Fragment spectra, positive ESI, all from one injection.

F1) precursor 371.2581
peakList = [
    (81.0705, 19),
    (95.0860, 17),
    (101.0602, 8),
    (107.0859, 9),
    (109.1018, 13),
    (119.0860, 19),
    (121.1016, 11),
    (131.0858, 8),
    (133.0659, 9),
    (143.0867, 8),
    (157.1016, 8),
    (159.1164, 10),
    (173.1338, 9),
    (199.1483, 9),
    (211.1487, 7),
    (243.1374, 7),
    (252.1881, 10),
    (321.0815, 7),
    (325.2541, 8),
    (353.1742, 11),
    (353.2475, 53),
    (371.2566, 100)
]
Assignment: No annotation. Observed at 244 s.

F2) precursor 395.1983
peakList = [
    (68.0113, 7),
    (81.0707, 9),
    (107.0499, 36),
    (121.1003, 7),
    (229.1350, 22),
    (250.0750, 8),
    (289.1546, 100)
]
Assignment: Likely formula C23H26N2O4 ([M+H]+, ion C23H27N2O4+). Observed at 247 s.
Peaks: m/z 81.0707 C6H9+; m/z 107.0499 C7H7O+; m/z 229.1350 C14H17N2O+; m/z 289.1546 C16H21N2O3+

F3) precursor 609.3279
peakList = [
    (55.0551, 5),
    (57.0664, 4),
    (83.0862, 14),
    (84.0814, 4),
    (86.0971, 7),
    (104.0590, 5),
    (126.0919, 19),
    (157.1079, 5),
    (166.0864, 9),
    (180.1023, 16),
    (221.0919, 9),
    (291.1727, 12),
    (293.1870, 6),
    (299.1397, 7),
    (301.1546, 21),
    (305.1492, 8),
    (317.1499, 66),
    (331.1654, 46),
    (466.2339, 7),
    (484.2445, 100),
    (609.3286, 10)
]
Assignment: Likely formula C33H44N4O7 ([M+H]+, ion C33H45N4O7+). Likely class: Tetrapyrroles and derivatives. Observed at 241 s.
Peaks: m/z 55.0551 C4H7+; m/z 83.0862 C6H11+; m/z 84.0814 C5H10N+; m/z 86.0971 C5H12N+; m/z 126.0919 C7H12NO+; m/z 157.1079 C6H13N4O+; m/z 166.0864 C9H12NO2+; m/z 180.1023 C10H14NO2+; m/z 221.0919 C11H13N2O3+; m/z 291.1727 C19H21N3+•; m/z 293.1870 C16H25N2O3+; m/z 299.1397 C17H19N2O3+; m/z 301.1546 C17H21N2O3+; m/z 305.1492 C16H21N2O4+; m/z 317.1499 C17H21N2O4+; m/z 331.1654 C18H23N2O4+; m/z 466.2339 C26H32N3O5+; m/z 484.2445 C26H34N3O6+; m/z 609.3286 C33H45N4O7+ (precursor)

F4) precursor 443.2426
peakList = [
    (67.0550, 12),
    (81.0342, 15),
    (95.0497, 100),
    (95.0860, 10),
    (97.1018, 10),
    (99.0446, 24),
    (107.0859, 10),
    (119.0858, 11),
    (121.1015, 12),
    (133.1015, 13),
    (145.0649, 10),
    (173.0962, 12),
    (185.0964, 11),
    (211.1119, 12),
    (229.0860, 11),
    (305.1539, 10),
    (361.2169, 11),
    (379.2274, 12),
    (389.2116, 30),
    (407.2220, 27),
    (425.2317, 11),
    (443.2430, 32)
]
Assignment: Composition C26H35O6+; not identified further. Observed at 252 s.
Peaks: m/z 67.0550 C5H7+; m/z 81.0342 C5H5O+; m/z 95.0497 C6H7O+; m/z 95.0860 C7H11+; m/z 97.1018 C7H13+; m/z 99.0446 C5H7O2+; m/z 107.0859 C8H11+; m/z 119.0858 C9H11+; m/z 121.1015 C9H13+; m/z 133.1015 C10H13+; m/z 145.0649 C10H9O+; m/z 173.0962 C12H13O+; m/z 185.0964 C13H13O+; m/z 211.1119 C15H15O+; m/z 229.0860 C14H13O3+; m/z 361.2169 C25H29O2+; m/z 379.2274 C25H31O3+; m/z 389.2116 C26H29O3+; m/z 407.2220 C26H31O4+; m/z 425.2317 C26H33O5+; m/z 443.2430 C26H35O6+ (precursor)

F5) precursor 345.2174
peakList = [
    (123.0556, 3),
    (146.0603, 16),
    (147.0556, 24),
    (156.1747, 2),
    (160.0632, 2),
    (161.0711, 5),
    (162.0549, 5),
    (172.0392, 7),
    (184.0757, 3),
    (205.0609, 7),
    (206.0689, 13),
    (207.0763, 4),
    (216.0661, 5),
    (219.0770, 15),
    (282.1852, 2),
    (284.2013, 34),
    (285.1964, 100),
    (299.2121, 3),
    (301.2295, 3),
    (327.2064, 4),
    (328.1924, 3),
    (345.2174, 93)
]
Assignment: Likely formula C20H28N2O3 ([M+H]+, ion C20H29N2O3+). Observed at 262 s.
Peaks: m/z 146.0603 C9H8NO+; m/z 147.0556 C8H7N2O+; m/z 161.0711 C9H9N2O+; m/z 162.0549 C9H8NO2+; m/z 172.0392 C10H6NO2+; m/z 205.0609 C10H9N2O3+; m/z 206.0689 C10H10N2O3+•; m/z 207.0763 C10H11N2O3+; m/z 216.0661 C12H10NO3+; m/z 219.0770 C11H11N2O3+; m/z 284.2013 C19H26NO+; m/z 285.1964 C18H25N2O+; m/z 345.2174 C20H29N2O3+ (precursor)

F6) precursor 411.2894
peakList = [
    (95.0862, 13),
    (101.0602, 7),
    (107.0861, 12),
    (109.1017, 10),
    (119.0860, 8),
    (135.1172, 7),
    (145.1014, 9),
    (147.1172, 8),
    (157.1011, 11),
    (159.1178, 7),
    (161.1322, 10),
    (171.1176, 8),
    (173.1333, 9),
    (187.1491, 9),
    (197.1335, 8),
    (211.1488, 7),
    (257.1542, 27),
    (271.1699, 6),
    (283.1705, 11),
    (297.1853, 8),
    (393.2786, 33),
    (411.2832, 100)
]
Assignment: No annotation. Observed at 245 s.

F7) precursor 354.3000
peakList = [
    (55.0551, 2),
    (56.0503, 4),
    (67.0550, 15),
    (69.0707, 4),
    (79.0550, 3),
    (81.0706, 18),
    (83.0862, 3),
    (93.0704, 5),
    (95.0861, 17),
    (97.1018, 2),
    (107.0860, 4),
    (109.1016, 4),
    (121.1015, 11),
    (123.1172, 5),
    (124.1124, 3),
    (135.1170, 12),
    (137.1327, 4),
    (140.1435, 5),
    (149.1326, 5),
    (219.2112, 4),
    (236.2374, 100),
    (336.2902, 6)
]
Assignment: Likely formula C21H39NO3 ([M+H]+, ion C21H40NO3+). Observed at 263 s.
Peaks: m/z 67.0550 C5H7+; m/z 69.0707 C5H9+; m/z 81.0706 C6H9+; m/z 93.0704 C7H9+; m/z 95.0861 C7H11+; m/z 107.0860 C8H11+; m/z 109.1016 C8H13+; m/z 121.1015 C9H13+; m/z 123.1172 C9H15+; m/z 135.1170 C10H15+; m/z 137.1327 C10H17+; m/z 140.1435 C9H18N+; m/z 149.1326 C11H17+; m/z 219.2112 C16H27+; m/z 236.2374 C16H30N+; m/z 336.2902 C21H38NO2+

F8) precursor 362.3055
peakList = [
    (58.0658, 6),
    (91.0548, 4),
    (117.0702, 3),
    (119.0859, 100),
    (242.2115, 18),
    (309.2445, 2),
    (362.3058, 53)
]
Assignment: Composition C23H40NO2+; not identified further. Observed at 250 s.
Peaks: m/z 58.0658 C3H8N+; m/z 91.0548 C7H7+; m/z 119.0859 C9H11+; m/z 242.2115 C14H28NO2+; m/z 362.3058 C23H40NO2+ (precursor)

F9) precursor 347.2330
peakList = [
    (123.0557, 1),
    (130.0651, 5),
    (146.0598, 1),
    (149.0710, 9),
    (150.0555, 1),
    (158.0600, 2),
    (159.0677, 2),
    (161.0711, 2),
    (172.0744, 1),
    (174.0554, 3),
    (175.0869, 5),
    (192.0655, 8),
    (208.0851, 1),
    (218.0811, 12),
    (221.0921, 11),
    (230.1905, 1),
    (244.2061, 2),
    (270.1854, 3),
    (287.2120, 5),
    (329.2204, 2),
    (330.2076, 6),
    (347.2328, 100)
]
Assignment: Likely formula C20H30N2O3 ([M+H]+, ion C20H31N2O3+). Observed at 258 s.
Peaks: m/z 123.0557 C6H7N2O+; m/z 130.0651 C9H8N+; m/z 146.0598 C9H8NO+; m/z 149.0710 C8H9N2O+; m/z 150.0555 C8H8NO2+; m/z 158.0600 C10H8NO+; m/z 159.0677 C10H9NO+•; m/z 161.0711 C9H9N2O+; m/z 174.0554 C10H8NO2+; m/z 175.0869 C10H11N2O+; m/z 192.0655 C10H10NO3+; m/z 218.0811 C12H12NO3+; m/z 221.0921 C11H13N2O3+; m/z 230.1905 C16H24N+; m/z 244.2061 C17H26N+; m/z 270.1854 C18H24NO+; m/z 287.2120 C18H27N2O+; m/z 330.2076 C20H28NO3+; m/z 347.2328 C20H31N2O3+ (precursor)

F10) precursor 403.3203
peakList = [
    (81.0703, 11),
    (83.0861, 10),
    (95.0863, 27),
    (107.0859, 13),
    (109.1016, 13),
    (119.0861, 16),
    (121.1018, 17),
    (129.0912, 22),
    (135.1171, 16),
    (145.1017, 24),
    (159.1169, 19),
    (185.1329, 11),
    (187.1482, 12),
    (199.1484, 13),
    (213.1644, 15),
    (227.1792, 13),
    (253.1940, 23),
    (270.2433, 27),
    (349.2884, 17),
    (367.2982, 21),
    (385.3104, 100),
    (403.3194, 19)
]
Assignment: Composition C26H43O3+; not identified further. Likely class: Steroids and steroid derivatives. Observed at 249 s.
Peaks: m/z 81.0703 C6H9+; m/z 83.0861 C6H11+; m/z 95.0863 C7H11+; m/z 107.0859 C8H11+; m/z 109.1016 C8H13+; m/z 119.0861 C9H11+; m/z 121.1018 C9H13+; m/z 129.0912 C7H13O2+; m/z 135.1171 C10H15+; m/z 145.1017 C11H13+; m/z 159.1169 C12H15+; m/z 185.1329 C14H17+; m/z 187.1482 C14H19+; m/z 199.1484 C15H19+; m/z 213.1644 C16H21+; m/z 227.1792 C17H23+; m/z 385.3104 C26H41O2+; m/z 403.3194 C26H43O3+ (precursor)

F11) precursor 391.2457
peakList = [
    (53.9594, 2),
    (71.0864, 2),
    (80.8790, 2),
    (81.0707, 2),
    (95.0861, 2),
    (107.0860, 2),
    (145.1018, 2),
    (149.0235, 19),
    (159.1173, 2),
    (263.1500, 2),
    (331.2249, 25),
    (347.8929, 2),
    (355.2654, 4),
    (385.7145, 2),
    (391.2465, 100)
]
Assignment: Likely formula C21H36O5 ([M+Na]+, ion C21H36NaO5+). Observed at 251 s.
Peaks: m/z 71.0864 C5H11+; m/z 81.0707 C6H9+; m/z 95.0861 C7H11+; m/z 107.0860 C8H11+; m/z 145.1018 C11H13+; m/z 149.0235 C8H5O3+; m/z 159.1173 C12H15+; m/z 331.2249 C19H32NaO3+; m/z 391.2465 C21H36NaO5+ (precursor)

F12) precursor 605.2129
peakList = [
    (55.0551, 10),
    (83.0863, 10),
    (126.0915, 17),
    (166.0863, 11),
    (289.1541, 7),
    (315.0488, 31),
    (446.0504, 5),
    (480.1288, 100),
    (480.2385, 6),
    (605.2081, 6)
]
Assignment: Not annotated. Observed at 245 s.

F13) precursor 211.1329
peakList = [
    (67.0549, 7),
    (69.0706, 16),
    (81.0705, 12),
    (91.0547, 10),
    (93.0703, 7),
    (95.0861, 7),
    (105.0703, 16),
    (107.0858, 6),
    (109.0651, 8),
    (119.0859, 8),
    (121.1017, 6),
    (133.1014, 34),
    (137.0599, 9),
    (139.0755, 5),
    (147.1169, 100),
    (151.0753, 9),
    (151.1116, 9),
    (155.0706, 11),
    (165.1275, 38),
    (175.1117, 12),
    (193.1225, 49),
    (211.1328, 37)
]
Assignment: Composition C12H19O3+; not identified further. Observed at 255 s.
Peaks: m/z 67.0549 C5H7+; m/z 69.0706 C5H9+; m/z 81.0705 C6H9+; m/z 91.0547 C7H7+; m/z 93.0703 C7H9+; m/z 95.0861 C7H11+; m/z 105.0703 C8H9+; m/z 107.0858 C8H11+; m/z 109.0651 C7H9O+; m/z 119.0859 C9H11+; m/z 121.1017 C9H13+; m/z 133.1014 C10H13+; m/z 137.0599 C8H9O2+; m/z 139.0755 C8H11O2+; m/z 147.1169 C11H15+; m/z 151.0753 C9H11O2+; m/z 151.1116 C10H15O+; m/z 155.0706 C8H11O3+; m/z 165.1275 C11H17O+; m/z 175.1117 C12H15O+; m/z 193.1225 C12H17O2+; m/z 211.1328 C12H19O3+ (precursor)

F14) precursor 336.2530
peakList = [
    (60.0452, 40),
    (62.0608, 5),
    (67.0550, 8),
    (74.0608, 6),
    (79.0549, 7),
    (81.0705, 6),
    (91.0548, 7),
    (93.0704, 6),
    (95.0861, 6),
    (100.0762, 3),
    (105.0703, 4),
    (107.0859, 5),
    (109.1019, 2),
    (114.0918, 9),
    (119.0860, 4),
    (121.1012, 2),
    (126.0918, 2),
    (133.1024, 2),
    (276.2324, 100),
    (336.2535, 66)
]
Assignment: Composition C20H34NO3+; not identified further. Observed at 253 s.
Peaks: m/z 60.0452 C2H6NO+; m/z 62.0608 C2H8NO+; m/z 67.0550 C5H7+; m/z 74.0608 C3H8NO+; m/z 79.0549 C6H7+; m/z 81.0705 C6H9+; m/z 91.0548 C7H7+; m/z 93.0704 C7H9+; m/z 95.0861 C7H11+; m/z 107.0859 C8H11+; m/z 114.0918 C6H12NO+; m/z 119.0860 C9H11+; m/z 276.2324 C18H30NO+; m/z 336.2535 C20H34NO3+ (precursor)

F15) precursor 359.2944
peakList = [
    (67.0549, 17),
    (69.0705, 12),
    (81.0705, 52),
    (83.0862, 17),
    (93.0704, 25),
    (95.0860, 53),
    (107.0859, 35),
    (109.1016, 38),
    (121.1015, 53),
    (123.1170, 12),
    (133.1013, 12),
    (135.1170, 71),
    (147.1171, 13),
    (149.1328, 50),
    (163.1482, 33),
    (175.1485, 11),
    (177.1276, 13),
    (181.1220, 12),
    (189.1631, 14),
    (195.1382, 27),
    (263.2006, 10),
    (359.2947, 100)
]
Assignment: Composition C24H39O2+; not identified further. Observed at 257 s.
Peaks: m/z 67.0549 C5H7+; m/z 69.0705 C5H9+; m/z 81.0705 C6H9+; m/z 83.0862 C6H11+; m/z 93.0704 C7H9+; m/z 95.0860 C7H11+; m/z 107.0859 C8H11+; m/z 109.1016 C8H13+; m/z 121.1015 C9H13+; m/z 123.1170 C9H15+; m/z 133.1013 C10H13+; m/z 135.1170 C10H15+; m/z 147.1171 C11H15+; m/z 149.1328 C11H17+; m/z 163.1482 C12H19+; m/z 175.1485 C13H19+; m/z 177.1276 C12H17O+; m/z 181.1220 C11H17O2+; m/z 195.1382 C12H19O2+; m/z 263.2006 C17H27O2+; m/z 359.2947 C24H39O2+ (precursor)

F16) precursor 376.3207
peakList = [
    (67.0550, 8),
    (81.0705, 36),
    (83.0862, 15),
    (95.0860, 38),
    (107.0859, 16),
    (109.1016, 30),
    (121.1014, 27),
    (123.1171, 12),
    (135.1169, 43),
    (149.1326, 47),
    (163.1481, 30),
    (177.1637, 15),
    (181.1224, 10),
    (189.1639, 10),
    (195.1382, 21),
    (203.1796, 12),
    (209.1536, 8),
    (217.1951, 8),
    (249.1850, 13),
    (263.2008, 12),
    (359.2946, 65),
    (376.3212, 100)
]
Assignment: Composition C24H42NO2+; not identified further. Observed at 257 s.
Peaks: m/z 67.0550 C5H7+; m/z 81.0705 C6H9+; m/z 83.0862 C6H11+; m/z 95.0860 C7H11+; m/z 107.0859 C8H11+; m/z 109.1016 C8H13+; m/z 121.1014 C9H13+; m/z 123.1171 C9H15+; m/z 135.1169 C10H15+; m/z 149.1326 C11H17+; m/z 163.1481 C12H19+; m/z 177.1637 C13H21+; m/z 181.1224 C11H17O2+; m/z 189.1639 C14H21+; m/z 195.1382 C12H19O2+; m/z 203.1796 C15H23+; m/z 209.1536 C13H21O2+; m/z 217.1951 C16H25+; m/z 249.1850 C16H25O2+; m/z 263.2008 C17H27O2+; m/z 359.2946 C24H39O2+; m/z 376.3212 C24H42NO2+ (precursor)

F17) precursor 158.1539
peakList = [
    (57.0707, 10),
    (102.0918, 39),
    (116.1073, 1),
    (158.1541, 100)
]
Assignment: Likely formula C9H19NO ([M+H]+, ion C9H20NO+). Observed at 243 s.
Peaks: m/z 57.0707 C4H9+; m/z 102.0918 C5H12NO+; m/z 158.1541 C9H20NO+ (precursor)

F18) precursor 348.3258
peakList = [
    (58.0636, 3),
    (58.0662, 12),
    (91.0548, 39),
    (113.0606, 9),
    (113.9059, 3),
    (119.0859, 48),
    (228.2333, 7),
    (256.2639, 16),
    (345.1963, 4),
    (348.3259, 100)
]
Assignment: Composition C23H42NO+; not identified further. Observed at 261 s.
Peaks: m/z 58.0662 C3H8N+; m/z 91.0548 C7H7+; m/z 119.0859 C9H11+; m/z 228.2333 C14H30NO+; m/z 256.2639 C16H34NO+; m/z 348.3259 C23H42NO+ (precursor)

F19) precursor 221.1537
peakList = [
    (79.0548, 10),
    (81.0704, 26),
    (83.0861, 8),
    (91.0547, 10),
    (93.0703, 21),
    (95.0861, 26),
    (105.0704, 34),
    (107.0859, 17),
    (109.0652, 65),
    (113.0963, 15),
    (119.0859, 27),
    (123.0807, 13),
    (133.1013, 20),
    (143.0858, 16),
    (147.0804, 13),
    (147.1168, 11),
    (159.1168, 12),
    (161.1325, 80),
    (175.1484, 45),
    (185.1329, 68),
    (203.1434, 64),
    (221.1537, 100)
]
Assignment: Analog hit: Walleminone | C=C1CC(O)C(O)C(C)C(=O)CC2C1CC2(C)C | [M+H-H2O]+ | delta -14.0157 | -CH2. (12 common, 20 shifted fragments) Ion formula C14H21O2+. The scaffold is a hypothesis. Observed at 251 s.
Peaks: m/z 79.0548 C6H7+; m/z 81.0704 C6H9+; m/z 91.0547 C7H7+; m/z 93.0703 C7H9+; m/z 95.0861 C7H11+; m/z 105.0704 C8H9+; m/z 107.0859 C8H11+; m/z 109.0652 C7H9O+; m/z 119.0859 C9H11+; m/z 123.0807 C8H11O+; m/z 133.1013 C10H13+; m/z 143.0858 C11H11+; m/z 147.0804 C10H11O+; m/z 147.1168 C11H15+; m/z 159.1168 C12H15+; m/z 161.1325 C12H17+; m/z 175.1484 C13H19+; m/z 185.1329 C14H17+; m/z 203.1434 C14H19O+; m/z 221.1537 C14H21O2+ (precursor)

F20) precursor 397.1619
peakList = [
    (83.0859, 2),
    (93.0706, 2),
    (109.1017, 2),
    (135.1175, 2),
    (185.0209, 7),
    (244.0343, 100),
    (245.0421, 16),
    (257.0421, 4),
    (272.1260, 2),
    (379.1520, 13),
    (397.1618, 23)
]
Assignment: Likely formula C21H26O6 ([M+Na]+, ion C21H26NaO6+). Observed at 252 s.
Peaks: m/z 185.0209 C9H6NaO3+; m/z 244.0343 C11H9NaO5+•; m/z 245.0421 C11H10NaO5+; m/z 379.1520 C21H24NaO5+; m/z 397.1618 C21H26NaO6+ (precursor)
Possible structures for C21H26O6 [M+Na]+ (probability): COc1cc2ccc(=O)oc2c(OC)c1OCC=C(C)CCC=C(C)CO (0.22); COc1cc2ccc(=O)oc2c(OC)c1OCC1OC1(C)CCC=C(C)C (0.08); COc1cc2ccc(=O)oc2c(OC)c1OCC=C(C)CC=CC(C)(C)O (in silico) (0.07); something else (0.63)

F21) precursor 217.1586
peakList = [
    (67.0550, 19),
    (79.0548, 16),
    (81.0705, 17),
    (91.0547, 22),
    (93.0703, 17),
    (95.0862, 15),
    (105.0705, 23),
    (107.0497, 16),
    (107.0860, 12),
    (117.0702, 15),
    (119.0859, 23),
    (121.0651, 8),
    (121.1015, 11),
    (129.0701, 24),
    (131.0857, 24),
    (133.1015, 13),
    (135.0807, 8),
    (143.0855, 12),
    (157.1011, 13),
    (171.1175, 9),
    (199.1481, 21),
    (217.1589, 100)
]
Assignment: Composition C15H21O+; not identified further. Observed at 264 s.
Peaks: m/z 67.0550 C5H7+; m/z 79.0548 C6H7+; m/z 81.0705 C6H9+; m/z 91.0547 C7H7+; m/z 93.0703 C7H9+; m/z 95.0862 C7H11+; m/z 105.0705 C8H9+; m/z 107.0497 C7H7O+; m/z 107.0860 C8H11+; m/z 117.0702 C9H9+; m/z 119.0859 C9H11+; m/z 121.0651 C8H9O+; m/z 121.1015 C9H13+; m/z 129.0701 C10H9+; m/z 131.0857 C10H11+; m/z 133.1015 C10H13+; m/z 135.0807 C9H11O+; m/z 143.0855 C11H11+; m/z 157.1011 C12H13+; m/z 171.1175 C13H15+; m/z 199.1481 C15H19+; m/z 217.1589 C15H21O+ (precursor)

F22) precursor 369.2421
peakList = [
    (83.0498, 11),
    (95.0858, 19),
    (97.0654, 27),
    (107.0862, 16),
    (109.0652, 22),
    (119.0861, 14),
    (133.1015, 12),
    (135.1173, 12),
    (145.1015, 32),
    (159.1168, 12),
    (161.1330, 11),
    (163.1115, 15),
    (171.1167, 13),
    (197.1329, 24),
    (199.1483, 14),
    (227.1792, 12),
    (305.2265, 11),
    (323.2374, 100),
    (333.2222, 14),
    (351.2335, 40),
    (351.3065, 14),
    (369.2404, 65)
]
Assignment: No annotation. Observed at 262 s.

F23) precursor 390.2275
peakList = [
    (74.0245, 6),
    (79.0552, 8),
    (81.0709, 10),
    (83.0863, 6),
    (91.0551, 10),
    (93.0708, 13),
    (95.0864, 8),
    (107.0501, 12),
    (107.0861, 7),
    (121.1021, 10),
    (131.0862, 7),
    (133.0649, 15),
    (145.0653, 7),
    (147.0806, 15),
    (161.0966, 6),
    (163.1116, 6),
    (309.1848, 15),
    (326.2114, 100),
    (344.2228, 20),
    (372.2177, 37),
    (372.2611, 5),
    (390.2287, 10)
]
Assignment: Composition C22H32NO5+; not identified further. Observed at 243 s.
Peaks: m/z 74.0245 C2H4NO2+; m/z 79.0552 C6H7+; m/z 81.0709 C6H9+; m/z 83.0863 C6H11+; m/z 91.0551 C7H7+; m/z 93.0708 C7H9+; m/z 95.0864 C7H11+; m/z 107.0501 C7H7O+; m/z 107.0861 C8H11+; m/z 121.1021 C9H13+; m/z 131.0862 C10H11+; m/z 133.0649 C9H9O+; m/z 145.0653 C10H9O+; m/z 147.0806 C10H11O+; m/z 161.0966 C11H13O+; m/z 163.1116 C11H15O+; m/z 309.1848 C21H25O2+; m/z 326.2114 C21H28NO2+; m/z 344.2228 C21H30NO3+; m/z 372.2177 C22H30NO4+; m/z 390.2287 C22H32NO5+ (precursor)

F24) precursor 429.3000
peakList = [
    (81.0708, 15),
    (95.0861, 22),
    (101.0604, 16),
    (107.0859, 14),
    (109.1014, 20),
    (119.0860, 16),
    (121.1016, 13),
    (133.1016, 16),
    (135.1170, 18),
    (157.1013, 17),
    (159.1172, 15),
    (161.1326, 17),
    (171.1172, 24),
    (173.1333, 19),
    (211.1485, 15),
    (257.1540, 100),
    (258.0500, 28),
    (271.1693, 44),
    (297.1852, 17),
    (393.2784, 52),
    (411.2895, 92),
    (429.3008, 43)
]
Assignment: Composition C27H41O4+; not identified further. Observed at 245 s.
Peaks: m/z 81.0708 C6H9+; m/z 95.0861 C7H11+; m/z 101.0604 C5H9O2+; m/z 107.0859 C8H11+; m/z 109.1014 C8H13+; m/z 119.0860 C9H11+; m/z 121.1016 C9H13+; m/z 133.1016 C10H13+; m/z 135.1170 C10H15+; m/z 157.1013 C12H13+; m/z 159.1172 C12H15+; m/z 161.1326 C12H17+; m/z 171.1172 C13H15+; m/z 173.1333 C13H17+; m/z 211.1485 C16H19+; m/z 257.1540 C17H21O2+; m/z 271.1693 C18H23O2+; m/z 297.1852 C20H25O2+; m/z 393.2784 C27H37O2+; m/z 411.2895 C27H39O3+; m/z 429.3008 C27H41O4+ (precursor)

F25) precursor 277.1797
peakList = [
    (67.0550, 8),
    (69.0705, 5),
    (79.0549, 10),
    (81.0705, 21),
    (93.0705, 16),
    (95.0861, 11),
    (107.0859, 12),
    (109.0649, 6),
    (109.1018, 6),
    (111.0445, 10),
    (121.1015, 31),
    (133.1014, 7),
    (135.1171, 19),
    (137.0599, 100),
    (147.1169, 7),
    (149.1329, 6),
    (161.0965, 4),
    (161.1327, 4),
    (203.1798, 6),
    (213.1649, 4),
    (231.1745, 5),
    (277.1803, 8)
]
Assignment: Composition C17H25O3+; not identified further. Observed at 258 s.
Peaks: m/z 67.0550 C5H7+; m/z 69.0705 C5H9+; m/z 79.0549 C6H7+; m/z 81.0705 C6H9+; m/z 93.0705 C7H9+; m/z 95.0861 C7H11+; m/z 107.0859 C8H11+; m/z 109.0649 C7H9O+; m/z 109.1018 C8H13+; m/z 111.0445 C6H7O2+; m/z 121.1015 C9H13+; m/z 133.1014 C10H13+; m/z 135.1171 C10H15+; m/z 137.0599 C8H9O2+; m/z 147.1169 C11H15+; m/z 149.1329 C11H17+; m/z 161.1327 C12H17+; m/z 203.1798 C15H23+; m/z 231.1745 C16H23O+; m/z 277.1803 C17H25O3+ (precursor)

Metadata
Organism or sample type: Homo sapiens
Instrument: Q Exactive
Sample: method: C18 reverse phase, ESI positive, Q Exactive; time: visit T2; extract: methanol-water (1:1); material: feces; treatment: anti-inflammatory diet; clinical group: rheumatoid arthritis
Study: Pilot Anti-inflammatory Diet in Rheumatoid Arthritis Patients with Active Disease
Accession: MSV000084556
